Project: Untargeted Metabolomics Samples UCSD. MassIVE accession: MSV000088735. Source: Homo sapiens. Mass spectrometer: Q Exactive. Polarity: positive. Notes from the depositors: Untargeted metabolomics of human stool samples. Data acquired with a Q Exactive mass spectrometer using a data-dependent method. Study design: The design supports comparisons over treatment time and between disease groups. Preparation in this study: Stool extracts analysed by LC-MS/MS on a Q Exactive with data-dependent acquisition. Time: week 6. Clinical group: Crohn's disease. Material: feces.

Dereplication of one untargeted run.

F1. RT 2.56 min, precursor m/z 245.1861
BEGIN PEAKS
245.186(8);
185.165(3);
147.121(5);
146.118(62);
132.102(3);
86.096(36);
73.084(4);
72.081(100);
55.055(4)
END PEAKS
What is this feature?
C12H25N2O3+; most likely C12H24N2O3 as [M+H]+. No structure assigned. Likely class: Carboxylic acids and derivatives.
Peak formulas, by exact mass: 55.055 C4H7+ (C8H18N2O3 lost); 72.081 C4H10N+ (C8H15NO3 lost); 86.096 C5H12N+ (C7H13NO3 lost); 146.118 C7H16NO2+ (C5H9NO lost); 245.186 C12H25N2O3+ (precursor)

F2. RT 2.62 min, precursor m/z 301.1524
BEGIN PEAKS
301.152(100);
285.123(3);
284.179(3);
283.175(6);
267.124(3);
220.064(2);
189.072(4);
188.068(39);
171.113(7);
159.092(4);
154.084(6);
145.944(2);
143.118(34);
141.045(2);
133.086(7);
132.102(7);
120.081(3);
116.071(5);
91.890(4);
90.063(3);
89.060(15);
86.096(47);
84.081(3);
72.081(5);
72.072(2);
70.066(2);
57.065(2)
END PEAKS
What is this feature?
C15H22N2NaO3+; most likely C15H22N2O3 as [M+Na]+. No structure assigned. Likely class: Carboxylic acids and derivatives.
Peak formulas, by exact mass: 70.066 C4H8N+; 72.081 C4H10N+; 84.081 C5H10N+; 86.096 C5H12N+; 116.071 C5H10NO2+ (C10H12NNaO lost); 120.081 C8H10N+ (C7H12NNaO3 lost); 132.102 C6H14NO2+ (C9H8NNaO lost); 141.045 C9H5N2+ (C6H17NaO3 lost); 143.118 C7H15N2O+ (C8H7NaO2 lost); 154.084 C6H13NNaO2+ (C9H9NO lost); 159.092 C10H11N2+ (C5H11NaO3 lost); 171.113 C8H15N2O2+ (C7H7NaO lost); 188.068 C9H11NNaO2+ (C6H11NO lost); 301.152 C15H22N2NaO3+ (precursor)

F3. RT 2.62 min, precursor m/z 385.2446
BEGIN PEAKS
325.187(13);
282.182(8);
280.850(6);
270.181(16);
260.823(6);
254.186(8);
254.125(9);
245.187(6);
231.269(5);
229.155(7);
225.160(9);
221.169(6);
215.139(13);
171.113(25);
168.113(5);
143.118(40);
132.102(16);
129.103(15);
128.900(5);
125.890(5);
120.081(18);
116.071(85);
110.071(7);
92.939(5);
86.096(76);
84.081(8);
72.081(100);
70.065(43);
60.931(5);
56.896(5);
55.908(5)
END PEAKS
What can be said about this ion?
C18H33N4O5+; most likely C18H32N4O5 as [M+H]+. No structure assigned.
Peak formulas, by exact mass: 70.065 C4H8N+; 72.081 C4H10N+; 84.081 C5H10N+; 86.096 C5H12N+; 110.071 C5H8N3+; 116.071 C5H10NO2+; 120.081 C8H10N+; 129.103 C6H13N2O+; 132.102 C6H14NO2+; 143.118 C7H15N2O+; 168.113 C8H14N3O+; 171.113 C8H15N2O2+; 215.139 C10H19N2O3+ (C8H14N2O2 lost); 225.160 C12H21N2O2+ (C6H12N2O3 lost); 229.155 C11H21N2O3+ (C7H12N2O2 lost); 245.187 C12H25N2O3+ (C6H8N2O2 lost); 254.186 C13H24N3O2+ (C5H9NO3 lost); 270.181 C13H24N3O3+ (C5H9NO2 lost); 282.182 C14H24N3O3+ (C4H9NO2 lost); 325.187 C15H25N4O4+ (C3H8O lost)

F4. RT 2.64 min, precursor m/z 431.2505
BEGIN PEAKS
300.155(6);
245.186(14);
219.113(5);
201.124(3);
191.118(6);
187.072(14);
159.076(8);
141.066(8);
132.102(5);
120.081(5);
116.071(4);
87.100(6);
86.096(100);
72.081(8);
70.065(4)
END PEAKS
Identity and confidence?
C19H35N4O7+; most likely C19H34N4O7 as [M+H]+. No structure assigned.
Peak formulas, by exact mass: 72.081 C4H10N+; 86.096 C5H12N+; 120.081 C8H10N+; 132.102 C6H14NO2+; 141.066 C6H9N2O2+; 159.076 C6H11N2O3+; 187.072 C7H11N2O4+; 191.118 C11H15N2O+; 219.113 C12H15N2O2+; 245.186 C12H25N2O3+ (C7H10N2O4 lost); 300.155 C13H22N3O5+ (C6H13NO2 lost)

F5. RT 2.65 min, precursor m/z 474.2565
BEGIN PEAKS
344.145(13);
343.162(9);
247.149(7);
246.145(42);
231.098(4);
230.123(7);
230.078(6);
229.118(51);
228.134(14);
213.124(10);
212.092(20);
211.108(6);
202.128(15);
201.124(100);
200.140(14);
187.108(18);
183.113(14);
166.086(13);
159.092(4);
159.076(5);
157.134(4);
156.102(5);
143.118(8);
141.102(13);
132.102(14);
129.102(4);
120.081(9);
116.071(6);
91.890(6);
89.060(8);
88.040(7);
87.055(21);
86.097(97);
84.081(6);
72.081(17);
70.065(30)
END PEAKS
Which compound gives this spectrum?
Ion formula C20H36N5O8+; adduct and structure open.
Peak formulas, by exact mass: 70.065 C4H8N+; 72.081 C4H10N+; 84.081 C5H10N+; 86.097 C5H12N+; 87.055 C3H7N2O+; 88.040 C3H6NO2+; 89.060 C4H9O2+; 116.071 C5H10NO2+; 120.081 C8H10N+; 129.102 C6H13N2O+; 132.102 C6H14NO2+; 141.102 C7H13N2O+; 143.118 C7H15N2O+; 156.102 C8H14NO2+; 157.134 C8H17N2O+; 159.076 C6H11N2O3+; 166.086 C9H12NO2+; 183.113 C9H15N2O2+; 187.108 C8H15N2O3+; 200.140 C9H18N3O2+; 201.124 C9H17N2O3+; 211.108 C10H15N2O3+; 212.092 C10H14NO4+; 213.124 C10H17N2O3+; 228.134 C10H18N3O3+; 229.118 C10H17N2O4+; 230.078 C8H12N3O5+; 246.145 C10H20N3O4+; 343.162 C14H23N4O6+ (C6H13NO2 lost); 344.145 C14H22N3O7+ (C6H14N2O lost)

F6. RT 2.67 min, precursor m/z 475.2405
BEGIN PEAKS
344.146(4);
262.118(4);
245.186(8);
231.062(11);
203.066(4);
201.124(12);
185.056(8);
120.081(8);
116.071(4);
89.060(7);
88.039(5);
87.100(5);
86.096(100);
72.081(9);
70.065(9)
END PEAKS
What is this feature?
C20H35N4O9+; most likely C20H34N4O9 as [M+H]+. No structure assigned. Likely class: Polypeptides.
Peak formulas, by exact mass: 70.065 C4H8N+; 72.081 C4H10N+; 86.096 C5H12N+; 88.039 C3H6NO2+; 89.060 C4H9O2+; 116.071 C5H10NO2+; 120.081 C8H10N+; 185.056 C7H9N2O4+; 201.124 C9H17N2O3+; 203.066 C7H11N2O5+; 231.062 C8H11N2O6+; 245.186 C12H25N2O3+

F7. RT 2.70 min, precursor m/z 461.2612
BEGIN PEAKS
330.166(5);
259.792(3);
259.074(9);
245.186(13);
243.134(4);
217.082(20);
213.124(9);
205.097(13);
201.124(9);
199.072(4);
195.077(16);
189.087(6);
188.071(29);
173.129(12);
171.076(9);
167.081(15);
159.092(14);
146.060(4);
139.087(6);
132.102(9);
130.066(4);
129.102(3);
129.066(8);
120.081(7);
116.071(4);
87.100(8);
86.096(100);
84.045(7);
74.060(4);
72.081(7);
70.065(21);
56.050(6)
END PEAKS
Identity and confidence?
C20H37N4O8+; most likely C20H36N4O8 as [M+H]+. No structure assigned. Likely class: Polypeptides.
Peak formulas, by exact mass: 56.050 C3H6N+; 70.065 C4H8N+; 72.081 C4H10N+; 84.045 C4H6NO+; 86.096 C5H12N+; 116.071 C5H10NO2+; 120.081 C8H10N+; 129.066 C5H9N2O2+; 130.066 C9H8N+; 132.102 C6H14NO2+; 139.087 C7H11N2O+; 159.092 C10H11N2+; 167.081 C8H11N2O2+; 171.076 C7H11N2O3+; 173.129 C8H17N2O2+; 188.071 C11H10NO2+; 189.087 C7H13N2O4+; 195.077 C9H11N2O3+; 201.124 C9H17N2O3+; 205.097 C11H13N2O2+; 213.124 C10H17N2O3+; 217.082 C8H13N2O5+; 245.186 C12H25N2O3+; 330.166 C14H24N3O6+ (C6H13NO2 lost)

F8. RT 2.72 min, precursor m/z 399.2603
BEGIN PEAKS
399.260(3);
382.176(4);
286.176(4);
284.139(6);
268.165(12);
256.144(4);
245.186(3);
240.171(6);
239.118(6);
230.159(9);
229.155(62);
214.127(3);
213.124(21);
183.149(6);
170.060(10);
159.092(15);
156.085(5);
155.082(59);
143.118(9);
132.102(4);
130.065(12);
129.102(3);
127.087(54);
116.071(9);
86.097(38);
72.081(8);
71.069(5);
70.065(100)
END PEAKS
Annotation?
C19H35N4O5+; most likely C19H34N4O5 as [M+H]+. No structure assigned. Likely class: Polypeptides.
Structure candidates for C19H34N4O5 [M+H]+, most likely first: CC(C)CC(N)C(=O)NCC(=O)N1CCCC1C(=O)NC(CC(C)C)C(=O)O (in silico) 4%; CCC(C)C(NC(=O)C1CCCN1C(=O)CNC(=O)C(N)CC(C)C)C(=O)O (in silico) 3%; CCC(C)C(N)C(=O)NCC(=O)N1CCCC1C(=O)NC(CC(C)C)C(=O)O (in silico) 3%; none of these 90%
Peak formulas, by exact mass: 70.065 C4H8N+; 72.081 C4H10N+; 86.097 C5H12N+; 116.071 C5H10NO2+; 127.087 C6H11N2O+; 130.065 C9H8N+; 143.118 C7H15N2O+; 155.082 C7H11N2O2+; 159.092 C10H11N2+; 170.060 C11H8NO+; 183.149 C10H19N2O+; 213.124 C10H17N2O3+ (C9H18N2O2 lost); 229.155 C11H21N2O3+ (C8H14N2O2 lost); 240.171 C12H22N3O2+ (C7H13NO3 lost); 268.165 C13H22N3O3+ (C6H13NO2 lost); 399.260 C19H35N4O5+ (precursor)

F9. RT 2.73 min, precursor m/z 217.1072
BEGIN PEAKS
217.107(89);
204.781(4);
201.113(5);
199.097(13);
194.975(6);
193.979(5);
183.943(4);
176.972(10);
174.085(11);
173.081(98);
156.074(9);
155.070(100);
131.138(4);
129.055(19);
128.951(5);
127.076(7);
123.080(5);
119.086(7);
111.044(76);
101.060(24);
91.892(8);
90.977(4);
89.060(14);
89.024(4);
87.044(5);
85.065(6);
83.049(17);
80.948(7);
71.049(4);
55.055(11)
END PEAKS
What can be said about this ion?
Ion formula C10H17O5+; adduct and structure open.
Peak formulas, by exact mass: 55.055 C4H7+ (C6H10O5 lost); 71.049 C4H7O+ (C6H10O4 lost); 83.049 C5H7O+ (C5H10O4 lost); 85.065 C5H9O+ (C5H8O4 lost); 87.044 C4H7O2+ (C6H10O3 lost); 89.024 C3H5O3+ (C7H12O2 lost); 89.060 C4H9O2+ (C6H8O3 lost); 101.060 C5H9O2+ (C5H8O3 lost); 111.044 C6H7O2+ (C4H10O3 lost); 119.086 C9H11+ (CH6O5 lost); 123.080 C8H11O+ (C2H6O4 lost); 127.076 C7H11O2+ (C3H6O3 lost); 129.055 C6H9O3+ (C4H8O2 lost); 155.070 C8H11O3+ (C2H6O2 lost); 173.081 C8H13O4+ (C2H4O lost); 199.097 C10H15O4+ (H2O lost); 217.107 C10H17O5+ (precursor)

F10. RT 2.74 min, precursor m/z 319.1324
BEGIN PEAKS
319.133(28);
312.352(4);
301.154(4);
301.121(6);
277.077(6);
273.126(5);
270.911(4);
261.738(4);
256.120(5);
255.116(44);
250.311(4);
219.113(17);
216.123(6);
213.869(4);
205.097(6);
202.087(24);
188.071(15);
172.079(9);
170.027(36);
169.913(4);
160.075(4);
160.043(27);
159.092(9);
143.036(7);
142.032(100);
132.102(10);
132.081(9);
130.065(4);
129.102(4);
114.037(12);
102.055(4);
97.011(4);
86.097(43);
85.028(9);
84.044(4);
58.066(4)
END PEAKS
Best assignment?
Level 4: C13H22N2O5S | [M+H]+.
Peak formulas, by exact mass: 84.044 C4H6NO+; 85.028 C4H5O2+; 86.097 C5H12N+; 102.055 C4H8NO2+; 114.037 C5H8NS+; 130.065 C9H8N+ (C4H15NO5S lost); 132.081 C9H10N+ (C4H13NO5S lost); 132.102 C6H14NO2+ (C7H9NO3S lost); 142.032 C6H8NOS+ (C7H15NO4 lost); 159.092 C10H11N2+ (C3H12O5S lost); 160.043 C6H10NO2S+ (C7H13NO3 lost); 160.075 C10H10NO+ (C3H13NO4S lost); 170.027 C7H8NO2S+ (C6H15NO3 lost); 172.079 C8H14NOS+ (C5H9NO4 lost); 188.071 C11H10NO2+ (C2H13NO3S lost); 202.087 C12H12NO2+ (CH11NO3S lost); 205.097 C11H13N2O2+ (C2H10O3S lost); 216.123 C10H18NO4+ (C3H5NOS lost); 219.113 C12H15N2O2+ (CH8O3S lost); 255.116 C12H19N2O2S+ (CH2O2 + H2O lost); 273.126 C12H21N2O3S+ (CH2O2 lost); 301.121 C13H21N2O4S+ (H2O lost); 319.133 C13H23N2O5S+ (precursor)

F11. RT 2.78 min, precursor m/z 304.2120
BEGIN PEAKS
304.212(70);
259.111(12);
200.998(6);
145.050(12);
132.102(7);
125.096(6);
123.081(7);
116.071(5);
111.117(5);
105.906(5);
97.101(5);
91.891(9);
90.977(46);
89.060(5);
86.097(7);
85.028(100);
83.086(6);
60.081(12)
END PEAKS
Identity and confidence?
CAR 8:0;O, C15H29NO5, [M+H]+; acylcarnitine by its class-specific fragments.
Peak formulas, by exact mass: 60.081 C3H10N+; 83.086 C6H11+; 85.028 C4H5O2+; 86.097 C5H12N+; 89.060 C4H9O2+; 97.101 C7H13+; 111.117 C8H15+ (C7H15NO5 lost); 116.071 C5H10NO2+ (C10H20O3 lost); 123.081 C8H11O+ (C7H19NO4 lost); 125.096 C8H13O+ (C7H17NO4 lost); 132.102 C6H14NO2+ (C9H16O3 lost); 145.050 C6H9O4+ (C9H21NO lost); 304.212 C15H30NO5+ (precursor)

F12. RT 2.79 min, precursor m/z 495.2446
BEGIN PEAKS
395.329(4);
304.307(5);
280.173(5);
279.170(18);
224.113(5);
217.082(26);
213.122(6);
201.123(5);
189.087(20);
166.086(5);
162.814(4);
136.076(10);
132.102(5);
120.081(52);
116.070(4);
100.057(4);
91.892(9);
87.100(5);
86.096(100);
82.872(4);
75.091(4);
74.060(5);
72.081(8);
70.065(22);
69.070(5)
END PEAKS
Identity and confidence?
C23H35N4O8+; most likely C23H34N4O8 as [M+H]+. No structure assigned.
Peak formulas, by exact mass: 69.070 C5H9+; 70.065 C4H8N+; 72.081 C4H10N+; 74.060 C3H8NO+; 86.096 C5H12N+; 116.070 C5H10NO2+; 120.081 C8H10N+; 132.102 C6H14NO2+; 136.076 C8H10NO+; 166.086 C9H12NO2+; 189.087 C7H13N2O4+; 201.123 C9H17N2O3+; 217.082 C8H13N2O5+; 224.113 C8H18NO6+; 279.170 C15H23N2O3+

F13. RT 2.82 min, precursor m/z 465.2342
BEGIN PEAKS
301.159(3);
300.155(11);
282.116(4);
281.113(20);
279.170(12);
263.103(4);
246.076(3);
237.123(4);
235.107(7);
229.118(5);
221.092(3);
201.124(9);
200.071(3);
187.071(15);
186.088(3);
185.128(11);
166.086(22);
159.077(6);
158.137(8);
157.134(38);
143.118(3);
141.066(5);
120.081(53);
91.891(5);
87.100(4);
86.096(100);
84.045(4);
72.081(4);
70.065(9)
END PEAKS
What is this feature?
C22H33N4O7+; most likely C22H32N4O7 as [M+H]+. No structure assigned.
Structure candidates for C22H32N4O7 [M+H]+, most likely first: CC(C)CC(NC(=O)C(C)N)C(=O)NC(CC(=O)O)C(=O)NC(Cc1ccccc1)C(=O)O (in silico) 14%; CCC(C)C(NC(=O)C(C)N)C(=O)NC(CC(=O)O)C(=O)NC(Cc1ccccc1)C(=O)O (in silico) 3%; none of these 83%
Peak formulas, by exact mass: 70.065 C4H8N+; 72.081 C4H10N+; 86.096 C5H12N+; 120.081 C8H10N+; 141.066 C6H9N2O2+; 157.134 C8H17N2O+; 159.077 C6H11N2O3+; 166.086 C9H12NO2+; 185.128 C9H17N2O2+; 187.071 C7H11N2O4+; 201.124 C9H17N2O3+; 229.118 C10H17N2O4+; 235.107 C12H15N2O3+; 263.103 C13H15N2O4+; 279.170 C15H23N2O3+ (C7H10N2O4 lost); 281.113 C13H17N2O5+ (C9H16N2O2 lost); 300.155 C13H22N3O5+ (C9H11NO2 lost)

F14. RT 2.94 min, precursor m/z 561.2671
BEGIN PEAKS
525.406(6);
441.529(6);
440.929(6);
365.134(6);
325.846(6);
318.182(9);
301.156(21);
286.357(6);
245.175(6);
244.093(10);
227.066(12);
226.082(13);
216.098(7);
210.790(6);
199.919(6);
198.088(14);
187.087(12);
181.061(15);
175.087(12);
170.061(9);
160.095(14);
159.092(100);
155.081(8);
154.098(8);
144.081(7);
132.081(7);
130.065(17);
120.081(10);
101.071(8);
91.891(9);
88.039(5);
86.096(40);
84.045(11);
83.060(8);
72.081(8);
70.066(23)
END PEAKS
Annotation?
C26H37N6O8+; most likely C26H36N6O8 as [M+H]+. No structure assigned. Likely class: Polypeptides.
Structure candidates for C26H36N6O8 [M+H]+, most likely first: CCC(C)C(NC(=O)C(Cc1c[nH]c2ccccc12)NC(=O)C(CC(=O)O)NC(=O)C(N)CCC(N)=O)C(=O)O (in silico) 6%; CC(C)CC(NC(=O)C(Cc1c[nH]c2ccccc12)NC(=O)C(CC(=O)O)NC(=O)C(N)CCC(N)=O)C(=O)O (in silico) 5%; none of these 89%
Peak formulas, by exact mass: 70.066 C4H8N+; 72.081 C4H10N+; 83.060 C4H7N2+; 84.045 C4H6NO+; 86.096 C5H12N+; 88.039 C3H6NO2+; 101.071 C4H9N2O+; 120.081 C8H10N+; 130.065 C9H8N+; 132.081 C9H10N+; 144.081 C10H10N+; 154.098 C7H12N3O+; 155.081 C7H11N2O2+; 159.092 C10H11N2+; 170.061 C11H8NO+; 175.087 C10H11N2O+; 181.061 C8H9N2O3+; 187.087 C11H11N2O+; 198.088 C8H12N3O3+; 216.098 C8H14N3O4+; 226.082 C9H12N3O4+; 227.066 C9H11N2O5+; 244.093 C9H14N3O5+; 245.175 C13H25O4+; 301.156 C17H21N2O3+; 318.182 C17H24N3O3+; 365.134 C17H21N2O7+ (C9H16N4O lost)

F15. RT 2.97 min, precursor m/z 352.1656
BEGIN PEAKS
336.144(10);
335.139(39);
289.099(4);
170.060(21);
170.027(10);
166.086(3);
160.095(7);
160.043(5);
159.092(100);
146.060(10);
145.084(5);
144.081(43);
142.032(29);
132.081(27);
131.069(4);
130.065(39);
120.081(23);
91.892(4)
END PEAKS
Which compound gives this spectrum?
Tentative: Trp-Phe (C20H21N3O3, [M+H]+), NC(Cc1c[nH]c2ccccc12)C(=O)NC(Cc1ccccc1)C(=O)O, or a close isomer. (Organic acids and derivatives > Carboxylic acids and derivatives).
Peak formulas, by exact mass: 120.081 C8H10N+; 130.065 C9H8N+; 132.081 C9H10N+; 144.081 C10H10N+; 146.060 C9H8NO+; 159.092 C10H11N2+ (C10H11NO3 lost); 166.086 C9H12NO2+ (C11H10N2O lost); 170.060 C11H8NO+ (C9H14N2O2 lost); 335.139 C20H19N2O3+ (NH3 lost)

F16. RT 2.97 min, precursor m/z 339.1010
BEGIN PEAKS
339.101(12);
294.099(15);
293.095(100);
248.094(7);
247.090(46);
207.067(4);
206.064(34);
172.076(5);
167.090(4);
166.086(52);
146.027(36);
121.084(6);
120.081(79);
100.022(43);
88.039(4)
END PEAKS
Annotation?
C15H19N2O5S+; most likely C15H18N2O5S as [M+H]+. No structure assigned. Likely class: Carboxylic acids and derivatives.
Structure candidates for C15H18N2O5S [M+H]+, most likely first: CC1(C(=O)O)NC(C(=O)NC(Cc2ccccc2)C(=O)O)CS1 (in silico) 18%; CC1(C(=O)NC(Cc2ccccc2)C(=O)O)NC(C(=O)O)CS1 (in silico) 3%; none of these 79%
Peak formulas, by exact mass: 88.039 C3H6NO2+; 100.022 C4H6NS+; 120.081 C8H10N+; 146.027 C5H8NO2S+ (C10H11NO3 lost); 166.086 C9H12NO2+ (C6H7NO3S lost); 172.076 C11H10NO+ (C4H9NO4S lost); 206.064 C11H12NOS+ (C4H7NO4 lost); 247.090 C13H15N2OS+ (C2H4O4 lost); 293.095 C14H17N2O3S+ (CH2O2 lost); 339.101 C15H19N2O5S+ (precursor)

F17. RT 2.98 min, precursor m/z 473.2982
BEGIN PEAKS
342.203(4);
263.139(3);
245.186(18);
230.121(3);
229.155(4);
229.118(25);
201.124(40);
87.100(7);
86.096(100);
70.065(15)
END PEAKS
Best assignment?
C22H41N4O7+; most likely C22H40N4O7 as [M+H]+. No structure assigned. Likely class: Polypeptides.
Peak formulas, by exact mass: 70.065 C4H8N+; 86.096 C5H12N+; 201.124 C9H17N2O3+; 229.118 C10H17N2O4+; 229.155 C11H21N2O3+; 245.186 C12H25N2O3+; 342.203 C16H28N3O5+ (C6H13NO2 lost)

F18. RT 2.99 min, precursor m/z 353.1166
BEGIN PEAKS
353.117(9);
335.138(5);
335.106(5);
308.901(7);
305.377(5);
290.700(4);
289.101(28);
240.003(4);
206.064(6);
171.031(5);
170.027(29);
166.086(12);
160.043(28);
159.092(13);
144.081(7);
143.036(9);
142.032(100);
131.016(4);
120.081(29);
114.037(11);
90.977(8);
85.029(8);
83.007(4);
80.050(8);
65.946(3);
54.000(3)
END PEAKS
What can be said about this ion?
Ion formula C16H21N2O5S+; adduct and structure open. Likely class: Carboxylic acids and derivatives.
Structure candidates for C16H22N2O6S [M+H-H2O]+, most likely first: O=C(O)CCC(O)NC(CS)C(=O)NC(Cc1ccccc1)C(=O)O (in silico) 13%; none of these 87%
Peak formulas, by exact mass: 80.050 C5H6N+; 85.029 C4H5O2+; 114.037 C5H8NS+; 120.081 C8H10N+; 142.032 C6H8NOS+; 144.081 C10H10N+; 159.092 C10H11N2+ (C6H10O5S lost); 160.043 C6H10NO2S+ (C10H11NO3 lost); 166.086 C9H12NO2+ (C7H9NO3S lost); 170.027 C7H8NO2S+ (C9H13NO3 lost); 206.064 C11H12NOS+ (C5H9NO4 lost); 289.101 C15H17N2O2S+ (CH2O2 + H2O lost); 335.106 C16H19N2O4S+ (H2O lost); 353.117 C16H21N2O5S+ (precursor)
